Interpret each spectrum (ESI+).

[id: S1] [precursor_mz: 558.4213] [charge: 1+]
85.1019 | 16 C6H13+
87.0448 | 7 C4H7O2+
89.0604 | 100 C4H9O2+
107.0861 | 4
117.0913 | 9 C6H13O2+
133.0861 | 57 C6H13O3+
177.1124 | 16 C8H17O4+
215.2006 | 7 C13H27O2+
259.2267 | 4 C15H31O3+
541.3931 | 8
Result: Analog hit: Nonoxynol-9 | CCCCCCCCCc1ccc(OCCOCCOCCOCCOCCOCCOCCOCCOCCO)cc1 | [M+NH4]+ | delta -76.0313 | -C6H4. That gives C27H56O10 ([M+NH4]+). The scaffold is a hypothesis. Elutes at 600 s.

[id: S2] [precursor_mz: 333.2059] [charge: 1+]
107.0861 | 22 C8H11+
109.1015 | 20 C8H13+
119.0859 | 21 C9H11+
121.1015 | 21 C9H13+
133.1015 | 22 C10H13+
145.1015 | 21
287.2014 | 25 C19H27O2+
297.1856 | 24 C20H25O2+
315.1960 | 47 C20H27O3+
333.2097 | 100 C20H29O4+ (precursor)
Result: Level 3: related to the [M+H]+ ion of 3,8,12,16-tetramethyl-7,18-dioxatricyclo[13.3.0.06,8]octadeca-2,11,15-trien-17-one, CC1=CCCC2(C)OC2CCC(C)=CC2OC(=O)C(C)=C2CC1, with +O (+15.9949 Da). Formula C20H28O4, [M+H]+. Treat the relationship as a lead only. Elutes at 600 s.

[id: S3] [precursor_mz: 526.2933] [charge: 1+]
81.0706 | 25 C6H9+
91.0549 | 31 C7H7+
93.0706 | 31 C7H9+
95.0861 | 27 C7H11+
102.0555 | 91 C4H8NO2+
105.0704 | 20 C8H9+
107.0859 | 24 C8H11+
119.0862 | 26 C9H11+
131.0861 | 19 C10H11+
385.2743 | 100 C25H37O3+
Result: The ion is C27H45NO7P+. Estimated probability 1.00. Elutes at 595 s.

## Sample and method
Source given for the study: environmental samples
Mass spectrometer: Q Exactive
Preparation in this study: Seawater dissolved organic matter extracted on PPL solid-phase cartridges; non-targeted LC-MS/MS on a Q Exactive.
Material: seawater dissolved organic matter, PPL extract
Extract: PPL solid-phase extraction
Setting: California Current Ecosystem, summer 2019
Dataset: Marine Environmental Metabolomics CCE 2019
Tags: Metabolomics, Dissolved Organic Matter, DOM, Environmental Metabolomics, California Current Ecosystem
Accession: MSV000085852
